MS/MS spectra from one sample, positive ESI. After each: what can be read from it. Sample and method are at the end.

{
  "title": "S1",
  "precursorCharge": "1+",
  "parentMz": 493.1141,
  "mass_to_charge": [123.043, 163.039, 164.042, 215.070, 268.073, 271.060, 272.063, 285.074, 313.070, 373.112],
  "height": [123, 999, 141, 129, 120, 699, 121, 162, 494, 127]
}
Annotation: Ion formula C26H21O10+; adduct and structure open. Eluted at 4.8 min.
Fragment ions: m/z 313.070 C17H13O6+; m/z 271.060 C15H11O5+; m/z 268.073 C16H12O4+•; m/z 215.070 C13H11O3+; m/z 163.039 C9H7O3+; m/z 123.043 C7H7O2+

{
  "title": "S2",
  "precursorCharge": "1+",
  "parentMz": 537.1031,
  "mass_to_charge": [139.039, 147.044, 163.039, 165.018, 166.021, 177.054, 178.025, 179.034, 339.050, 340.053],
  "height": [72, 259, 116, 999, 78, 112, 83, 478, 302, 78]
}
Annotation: C27H21O12+; most likely C27H20O12 as [M+H]+. No structure assigned. Eluted at 4.6 min.
Ranked candidates for C27H20O12 [M+H]+: Sagecoumarin, O=C(C=Cc1ccc(Oc2cc3cc(O)c(O)cc3oc2=O)c(O)c1)OC(Cc1ccc(O)c(O)c1)C(=O)O (0.24); none of these (0.76)
Fragment ions: m/z 339.050 C18H11O7+; m/z 179.034 C9H7O4+; m/z 177.054 C10H9O3+; m/z 165.018 C8H5O4+; m/z 163.039 C9H7O3+; m/z 147.044 C9H7O2+; m/z 139.039 C7H7O3+

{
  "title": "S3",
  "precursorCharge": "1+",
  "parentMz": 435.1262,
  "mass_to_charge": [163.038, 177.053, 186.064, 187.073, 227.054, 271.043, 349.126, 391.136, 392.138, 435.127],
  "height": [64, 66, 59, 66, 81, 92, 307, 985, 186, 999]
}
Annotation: C19H24NaO10+; most likely C19H24O10 as [M+Na]+. No structure assigned. Eluted at 4.4 min.
Ranked candidates for C19H24O10 [M+Na]+: C=CCc1ccc(OC2OC(COC(=O)CC(=O)O)C(O)C(O)C2O)c(OC)c1 (0.45); none of these (0.55)
Fragment ions: m/z 435.127 precursor; m/z 391.136 C18H24NaO8+ loss of CO2; m/z 349.126 C16H22NaO7+ loss of C3H2O3; m/z 271.043 C9H12NaO8+; m/z 187.073 C10H12NaO2+; m/z 163.038 C9H7O3+

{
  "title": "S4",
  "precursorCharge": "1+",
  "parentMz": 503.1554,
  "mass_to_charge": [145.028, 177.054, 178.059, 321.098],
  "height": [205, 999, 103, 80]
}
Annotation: C25H27O11+; most likely C25H26O11 as [M+H]+. No structure assigned. Likely class: Cinnamic acids and derivatives. Eluted at 4.5 min.
Ranked candidates for C25H26O11 [M+H]+: COc1cc(C=CC(=O)OCC2OC(OC(=Cc3ccccc3)C(=O)O)C(O)C(O)C2O)ccc1O (in silico) (0.07); COc1cc(C=CC(=O)OCC2OC(Oc3ccccc3C=CC(=O)O)C(O)C(O)C2O)ccc1O (in silico) (0.05); COc1cc(C=CC(=O)OCC2OC(OC(=O)C=Cc3ccc(O)cc3)C(O)C(O)C2O)ccc1O (in silico) (0.04); none of these (0.84)
Fragment ions: m/z 321.098 C16H17O7+; m/z 177.054 C10H9O3+; m/z 145.028 C9H5O2+

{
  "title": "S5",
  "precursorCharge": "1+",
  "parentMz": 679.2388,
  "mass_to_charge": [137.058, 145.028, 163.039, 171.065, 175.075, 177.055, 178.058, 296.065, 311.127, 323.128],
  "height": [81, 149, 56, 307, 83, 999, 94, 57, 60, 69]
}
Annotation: Ion formula C36H39O13+; adduct and structure open. Eluted at 4.7 min.
Fragment ions: m/z 323.128 C20H19O4+; m/z 311.127 C19H19O4+; m/z 177.055 C10H9O3+; m/z 175.075 C11H11O2+; m/z 171.065 C8H11O4+; m/z 163.039 C9H7O3+; m/z 145.028 C9H5O2+

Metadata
Source given for the study: food metagenome
Acquired on: maXis
Material: food and beverage
Method: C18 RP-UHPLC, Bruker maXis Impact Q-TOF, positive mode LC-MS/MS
Extract: ethanol
Title: Global Foodomics dataset 3500
Accession: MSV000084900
